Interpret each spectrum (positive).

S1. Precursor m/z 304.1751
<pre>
- picco 287.1488: 10000 C14H23O6+ (NH3 lost)
- picco 243.1229: 219
- picco 199.0966: 1696 C10H15O4+
- picco 181.0860: 1270
- picco 153.0911: 499 C9H13O2+
- picco 137.0598: 230
- picco 133.0860: 4319 C6H13O3+
- picco 127.0755: 418 C7H11O2+
- picco 113.0598: 3394 C6H9O2+
- picco 109.0649: 403 C7H9O+
- picco 89.0598: 3582 C4H9O2+
- picco 81.0701: 212
</pre>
Likely formula C14H22O6 ([M+NH4]+, ion C14H26NO6+). RT 3.2 min.

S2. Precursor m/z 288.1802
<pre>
- picco 271.1539: 10000 C14H23O5+ (NH3 lost)
- picco 253.1435: 3481 C14H21O4+ (H2O + NH3 lost)
- picco 225.1487: 4993 C13H21O3+ (CH5NO2 lost)
- picco 200.0999: 1788
- picco 199.0965: 892 C10H15O4+ (C4H11NO lost)
- picco 182.0894: 3052
- picco 181.0860: 2111
- picco 169.1224: 442 C10H17O2+
- picco 154.0945: 863
- picco 153.0911: 717 C9H13O2+
- picco 151.1118: 2898 C10H15O+
- picco 131.0339: 1005 C5H7O4+
- picco 123.1169: 3003 C9H15+
- picco 114.0631: 2603
- picco 113.0597: 3879 C6H9O2+
- picco 111.0805: 471 C7H11O+
- picco 110.0682: 538
- picco 109.1012: 1481 C8H13+
- picco 109.0649: 928 C7H9O+
- picco 89.0598: 628 C4H9O2+
- picco 82.0734: 472
- picco 81.0701: 811 C6H9+
</pre>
Likely formula C14H22O5 ([M+NH4]+, ion C14H26NO5+). RT 3.3 min.

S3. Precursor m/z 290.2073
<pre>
- picco 273.1810: 10000 C13H25N2O4+ (NH3 lost)
- picco 255.1720: 967
- picco 229.1910: 1017 C12H25N2O2+ (CH3NO2 lost)
- picco 229.1554: 715 C11H21N2O3+ (C2H7NO lost)
- picco 220.0608: 305
- picco 212.1645: 309
- picco 211.1443: 327
- picco 185.1649: 1023 C10H21N2O+
- picco 168.1385: 5142 C10H18NO+
- picco 151.1119: 229
- picco 134.0894: 402
- picco 133.0861: 523 C6H13O3+
- picco 126.1278: 306
- picco 126.0915: 460 C7H12NO+
- picco 113.0599: 260
- picco 112.0758: 540 C6H10NO+
- picco 98.0966: 1097 C6H12N+
- picco 90.0632: 264
- picco 89.0598: 728 C4H9O2+
</pre>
Composition C13H28N3O4+; not identified further. Class: Carboxylic acids and derivatives. RT 3.3 min.

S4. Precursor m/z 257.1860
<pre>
- picco 257.1864: 750 precursor
- picco 229.1549: 602 C11H21N2O3+ (C2H4 lost)
- picco 211.1443: 489 C11H19N2O2+ (C2H6O lost)
- picco 185.1650: 1102 C10H21N2O+ (C3H4O2 lost)
- picco 183.1494: 445 C10H19N2O+ (C3H6O2 lost)
- picco 168.1385: 10000 C10H18NO+ (C3H7NO2 lost)
- picco 151.1119: 612 C10H15O+
- picco 140.1435: 492 C9H18N+
- picco 139.0754: 230
- picco 126.1278: 952 C8H16N+
- picco 126.0914: 1346 C7H12NO+
- picco 125.0962: 249
- picco 123.1169: 396
- picco 112.1121: 676 C7H14N+
- picco 112.0758: 1925 C6H10NO+
- picco 102.0550: 1479 C4H8NO2+
- picco 98.0965: 2341 C6H12N+
- picco 98.0601: 296
- picco 97.1013: 224
- picco 90.0550: 331
- picco 83.0857: 571 C6H11+
- picco 83.0493: 504 C5H7O+
</pre>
Likely formula C13H24N2O3 ([M+H]+, ion C13H25N2O3+). RT 3.3 min.

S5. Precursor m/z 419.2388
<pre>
- picco 317.2063: 544 C15H29N2O5+
- picco 273.1800: 1360 C13H25N2O4+
- picco 255.1697: 3530 C13H23N2O3+
- picco 229.1905: 346
- picco 211.1437: 266
- picco 185.1645: 217
- picco 168.1379: 2063 C10H18NO+
- picco 129.0543: 10000 C6H9O3+
- picco 112.0754: 269
- picco 98.0962: 239
- picco 88.0391: 886 C3H6NO2+
- picco 87.0439: 269
</pre>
Likely formula C19H34N2O8 ([M+H]+, ion C19H35N2O8+). RT 3.3 min.

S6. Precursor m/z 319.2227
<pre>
- picco 273.1808: 2944 C13H25N2O4+ (C2H6O lost)
- picco 257.1860: 5894 C13H25N2O3+ (C2H6O2 lost)
- picco 255.1704: 571 C13H23N2O3+ (C2H8O2 lost)
- picco 229.1904: 498 C12H25N2O2+ (C3H6O3 lost)
- picco 229.1551: 955 C11H21N2O3+ (C4H10O2 lost)
- picco 211.1442: 1980
- picco 185.1649: 1543 C10H21N2O+
- picco 183.1492: 319
- picco 168.1384: 10000 C10H18NO+
- picco 151.1119: 370
- picco 140.1434: 278
- picco 126.1278: 624 C8H16N+
- picco 126.0914: 887 C7H12NO+
- picco 123.1169: 204
- picco 112.1121: 341
- picco 112.0758: 1103 C6H10NO+
- picco 102.0550: 688 C4H8NO2+
- picco 98.0965: 1881 C6H12N+
- picco 83.0857: 206
- picco 83.0493: 275
</pre>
Likely formula C15H30N2O5 ([M+H]+, ion C15H31N2O5+). Class: Carboxylic acids and derivatives. RT 3.3 min.

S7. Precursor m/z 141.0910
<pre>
- picco 141.0912: 7529 precursor
- picco 127.0756: 326
- picco 109.0649: 2524 C7H9O+ (CH4O lost)
- picco 99.0441: 201
- picco 95.0856: 663 C7H11+ (CH2O2 lost)
- picco 87.0442: 9692 C4H7O2+ (C4H6 lost)
- picco 85.0649: 330
- picco 83.0494: 238
- picco 81.0701: 10000 C6H9+ (C2H4O2 lost)
- picco 79.0545: 2036 C6H7+ (C2H6O2 lost)
</pre>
Composition C8H13O2+; not identified further. RT 3.4 min.

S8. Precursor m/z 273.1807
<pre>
- picco 273.1812: 3774 precursor
- picco 255.1708: 1343 C13H23N2O3+ (H2O lost)
- picco 229.1910: 1219 C12H25N2O2+ (CO2 lost)
- picco 229.1557: 667 C11H21N2O3+ (C2H4O lost)
- picco 219.0573: 2585
- picco 212.1646: 596 C12H22NO2+ (CH3NO2 lost)
- picco 211.1451: 508 C11H19N2O2+ (C2H6O2 lost)
- picco 185.1649: 1227 C10H21N2O+ (C3H4O3 lost)
- picco 183.1501: 343
- picco 168.1385: 10000 C10H18NO+
- picco 151.1118: 589 C10H15O+
- picco 142.1591: 306
- picco 140.1435: 409 C9H18N+
- picco 126.1279: 818 C8H16N+
- picco 126.0914: 1053 C7H12NO+
- picco 123.1169: 687 C9H15+
- picco 112.1122: 476 C7H14N+
- picco 112.0758: 1447 C6H10NO+
- picco 98.0965: 2086 C6H12N+
- picco 88.0395: 383
- picco 83.0857: 365
- picco 83.0494: 388
</pre>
Composition C13H25N2O4+; not identified further. RT 3.4 min.

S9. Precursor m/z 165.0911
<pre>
- picco 165.0912: 1434 precursor
- picco 147.0805: 652 C10H11O+ (H2O lost)
- picco 123.0804: 765 C8H11O+ (C2H2O lost)
- picco 121.1012: 10000 C9H13+ (CO2 lost)
- picco 119.0857: 587 C9H11+ (CH2O2 lost)
- picco 105.0700: 1888 C8H9+ (C2H4O2 lost)
- picco 93.0699: 340
- picco 79.0544: 282
</pre>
Composition C10H13O2+; not identified further. Class: Benzene and substituted derivatives. RT 3.4 min.

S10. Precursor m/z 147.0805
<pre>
- picco 147.0805: 10000 precursor
- picco 137.0962: 1294
- picco 119.0856: 8271 C9H11+ (CO lost)
- picco 117.0699: 362 C9H9+ (CH2O lost)
- picco 91.0543: 942 C7H7+ (C3H4O lost)
</pre>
Composition C10H11O+; not identified further. Class: Benzene and substituted derivatives. RT 3.4 min.

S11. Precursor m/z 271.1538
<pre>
- picco 271.1542: 826 precursor
- picco 253.1424: 220
- picco 225.1487: 298
- picco 219.0573: 564
- picco 213.1603: 276
- picco 199.0965: 557 C10H15O4+ (C4H8O lost)
- picco 181.0860: 10000 C10H13O3+ (C4H10O2 lost)
- picco 153.0912: 4792 C9H13O2+
- picco 151.1118: 666 C10H15O+
- picco 125.0962: 250
- picco 123.1169: 6953 C9H15+
- picco 114.0631: 357
- picco 113.0597: 647 C6H9O2+
- picco 111.0805: 5112 C7H11O+
- picco 109.1013: 397
- picco 107.0856: 249
- picco 95.0856: 279
- picco 93.0700: 220
- picco 81.0701: 844 C6H9+
</pre>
Best ion formula, uncertain: C14H23O5+. RT 3.4 min.

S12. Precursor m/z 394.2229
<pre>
- picco 209.1168: 2382 C12H17O3+
- picco 191.1062: 2333 C12H15O2+
- picco 173.0957: 625 C12H13O+
- picco 161.0958: 10000 C11H13O+
- picco 149.0595: 1703 C9H9O2+
- picco 131.0489: 891 C9H7O+
- picco 119.0489: 7974 C8H7O+
- picco 91.0540: 447 C7H7+
</pre>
Likely formula C21H28O6 ([M+NH4]+, ion C21H32NO6+). Class: Benzene and substituted derivatives. RT 3.4 min.
Chance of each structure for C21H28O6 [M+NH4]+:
Bisphenol A bis(2,3-dihydroxypropyl) ether, CC(C)(c1ccc(OCC(O)CO)cc1)c1ccc(OCC(O)CO)cc1 0.33
CC(C)(c1ccccc1OCC(O)CO)c1ccccc1OCC(O)CO 0.04
other 0.63

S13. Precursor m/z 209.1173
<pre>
- picco 173.0963: 556 C12H13O+ (2 H2O lost)
- picco 161.0963: 2449 C11H13O+ (CH4O2 lost)
- picco 149.0961: 222
- picco 149.0599: 438 C9H9O2+ (C3H8O lost)
- picco 147.0806: 219
- picco 145.0649: 419 C10H9O+ (C2H8O2 lost)
- picco 135.0805: 503 C9H11O+ (C3H6O2 lost)
- picco 131.0492: 1043 C9H7O+ (C3H10O2 lost)
- picco 121.0648: 257
- picco 119.0493: 10000 C8H7O+ (C4H10O2 lost)
- picco 107.0492: 506 C7H7O+
- picco 91.0543: 1415 C7H7+
</pre>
Composition C12H17O3+; not identified further. RT 3.4 min.

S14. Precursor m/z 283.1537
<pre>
- picco 283.1539: 203 precursor
- picco 141.0911: 4058 C8H13O2+
- picco 125.0598: 1842 C7H9O2+
- picco 115.0755: 205
- picco 97.0649: 10000 C6H9O+
- picco 87.0442: 1255 C4H7O2+
</pre>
Composition C15H23O5+; not identified further. RT 3.4 min.

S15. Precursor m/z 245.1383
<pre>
- picco 159.1017: 10000 C8H15O3+ (C4H6O2 lost)
- picco 141.0910: 5371 C8H13O2+
- picco 117.0547: 317
- picco 113.0597: 584 C6H9O2+
- picco 105.0547: 583 C4H9O3+
- picco 87.0442: 6968 C4H7O2+
</pre>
Likely formula C12H20O5 ([M+H]+, ion C12H21O5+). RT 3.5 min.

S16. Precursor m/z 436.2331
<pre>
- picco 299.1486: 493 C15H23O6+
- picco 251.1647: 390
- picco 251.1280: 1346 C14H19O4+
- picco 209.1175: 5342 C12H17O3+
- picco 191.1073: 494 C12H15O2+
- picco 180.1021: 2822 C10H14NO2+
- picco 173.0963: 1155 C12H13O+
- picco 169.0860: 691 C9H13O3+
- picco 165.0220: 501
- picco 152.0710: 580 C8H10NO2+
- picco 143.0703: 701 C7H11O3+
- picco 141.0911: 10000 C8H13O2+
- picco 136.0839: 529
- picco 135.0805: 4312 C9H11O+
- picco 133.0863: 671 C6H13O3+
- picco 127.0754: 385
- picco 123.0803: 477 C8H11O+
- picco 117.0547: 5596 C5H9O3+
- picco 113.0598: 2600 C6H9O2+
- picco 101.0599: 2090 C5H9O2+
- picco 89.0600: 571 C4H9O2+
- picco 87.0443: 1206 C4H7O2+
</pre>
Composition C23H34NO7+; not identified further. Class: Benzene and substituted derivatives. RT 3.7 min.

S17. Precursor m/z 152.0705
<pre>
- picco 152.0708: 10000 precursor
- picco 137.0473: 6587 C7H7NO2+•
- picco 134.0602: 1869 C8H8NO+ (H2O lost)
- picco 120.0445: 288 C7H6NO+ (CH4O lost)
- picco 108.0809: 1339 C7H10N+ (CO2 lost)
- picco 106.0653: 171
- picco 93.0575: 633
</pre>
Composition C8H10NO2+; not identified further. Class: Benzene and substituted derivatives. Possibly formed in the source. RT 3.7 min.

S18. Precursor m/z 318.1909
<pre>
- picco 301.1643: 3247 C15H25O6+ (NH3 lost)
- picco 272.0917: 235
- picco 256.1737: 232
- picco 229.1073: 383
- picco 213.1124: 941 C11H17O4+
- picco 199.1330: 663 C11H19O3+
- picco 195.1018: 260
- picco 167.1068: 364
- picco 157.0862: 631 C8H13O3+
- picco 151.0755: 344
- picco 145.0497: 217
- picco 141.0911: 474 C8H13O2+
- picco 133.0860: 568 C6H13O3+
- picco 127.0754: 10000 C7H11O2+
- picco 123.0805: 464 C8H11O+
- picco 101.0598: 336
- picco 99.0805: 3289 C6H11O+
- picco 89.0598: 382
- picco 88.0394: 208
</pre>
Likely formula C15H24O6 ([M+NH4]+, ion C15H28NO6+). RT 3.7 min.

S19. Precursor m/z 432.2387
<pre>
- picco 277.9855: 253
- picco 267.1379: 565 C18H19O2+
- picco 258.1787: 236
- picco 257.1753: 240
- picco 256.1738: 380
- picco 247.1329: 771 C15H19O3+
- picco 229.1225: 3581 C15H17O2+
- picco 218.9570: 291
- picco 217.9536: 880
- picco 209.1174: 10000 C12H17O3+
- picco 200.9462: 703
- picco 199.9429: 2010
- picco 191.1064: 236
- picco 171.0804: 1304 C12H11O+
- picco 155.0812: 608
- picco 154.0778: 677
- picco 141.0912: 464 C8H13O2+
- picco 135.0805: 9864 C9H11O+
- picco 127.0754: 3417 C7H11O2+
- picco 113.0597: 4476 C6H9O2+
- picco 107.0491: 520 C7H7O+
- picco 85.0649: 244
</pre>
Likely formula C24H30O6 ([M+NH4]+, ion C24H34NO6+). Class: Benzene and substituted derivatives. RT 3.8 min.
Chance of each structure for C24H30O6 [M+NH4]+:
C#CCOCC(O)COc1ccc(C(C)(C)c2ccc(OCC(O)CO)cc2)cc1 0.30
other 0.70

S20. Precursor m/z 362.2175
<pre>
- picco 219.1229: 561 C10H19O5+
- picco 173.1175: 201
- picco 171.1017: 8120 C9H15O3+
- picco 141.0911: 1770 C8H13O2+
- picco 129.0546: 240
- picco 127.0755: 5825 C7H11O2+
- picco 113.0598: 10000 C6H9O2+
- picco 101.0599: 278
- picco 99.0805: 2163 C6H11O+
- picco 87.0441: 302
</pre>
Likely formula C17H28O7 ([M+NH4]+, ion C17H32NO7+). RT 3.8 min.

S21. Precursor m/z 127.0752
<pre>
- picco 127.0755: 10000 precursor
- picco 109.1014: 406
- picco 109.0650: 190 C7H9O+ (H2O lost)
- picco 102.9702: 66
- picco 85.9633: 112
- picco 85.0649: 111 C5H9O+ (C2H2O lost)
- picco 85.0284: 60
- picco 84.9598: 223
- picco 83.0494: 2190 C5H7O+ (C2H4O lost)
- picco 82.0654: 73
- picco 81.0701: 660 C6H9+ (CH2O2 lost)
- picco 79.0544: 119 C6H7+ (CH4O2 lost)
</pre>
Composition C7H11O2+; not identified further. RT 3.9 min.

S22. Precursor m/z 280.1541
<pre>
- picco 280.1543: 8198 precursor
- picco 262.1438: 1901 C15H20NO3+ (H2O lost)
- picco 234.1126: 517 C13H16NO3+ (C2H6O lost)
- picco 192.1019: 398
- picco 180.1021: 8911 C10H14NO2+
- picco 152.0708: 5688 C8H10NO2+
- picco 134.0601: 2734 C8H8NO+
- picco 108.0808: 903 C7H10N+
- picco 101.0598: 10000 C5H9O2+
- picco 83.0493: 365
</pre>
Composition C15H22NO4+; not identified further. Class: Benzene and substituted derivatives. RT 4.0 min.

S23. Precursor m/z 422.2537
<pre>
- picco 237.1487: 1231 C14H21O3+
- picco 219.1381: 438 C14H19O2+
- picco 191.1068: 964 C12H15O2+
- picco 189.1274: 242
- picco 177.0912: 506 C11H13O2+
- picco 175.1119: 1267 C12H15O+
- picco 173.0963: 10000 C12H13O+
- picco 161.0963: 1414 C11H13O+
- picco 159.0807: 762 C11H11O+
- picco 149.0599: 428 C9H9O2+
- picco 147.0805: 576 C10H11O+
- picco 135.0805: 391
- picco 133.0648: 1487 C9H9O+
- picco 131.0962: 224
- picco 131.0492: 599 C9H7O+
- picco 130.0945: 458
- picco 129.0911: 581 C7H13O2+
- picco 119.0492: 1227 C8H7O+
- picco 113.0598: 231
</pre>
Likely formula C23H32O6 ([M+NH4]+, ion C23H36NO6+). RT 4.0 min.
Chance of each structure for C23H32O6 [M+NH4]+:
CCOCC(O)COc1ccc(C(C)(C)c2ccc(OCC(O)CO)cc2)cc1 0.42
other 0.58

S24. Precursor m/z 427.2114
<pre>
- picco 209.1172: 4805 C12H17O3+
- picco 191.1065: 221
- picco 173.0961: 7549 C12H13O+
- picco 145.0647: 362
- picco 135.0803: 10000 C9H11O+
- picco 113.0596: 795 C6H9O2+
- picco 107.0491: 977 C7H7O+
</pre>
Composition C25H31O6+; not identified further. Class: Benzene and substituted derivatives. RT 4.1 min.

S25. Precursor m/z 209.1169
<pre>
- picco 209.1177: 1554 precursor
- picco 135.0805: 10000 C9H11O+ (C3H6O2 lost)
- picco 107.0492: 1201 C7H7O+
</pre>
Composition C12H17O3+; not identified further. RT 4.1 min.

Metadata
Sample origin: Homo sapiens
Acquired on: Q Exactive
This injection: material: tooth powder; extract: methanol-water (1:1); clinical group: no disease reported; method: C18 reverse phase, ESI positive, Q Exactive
Title: phase2 1000 teeth
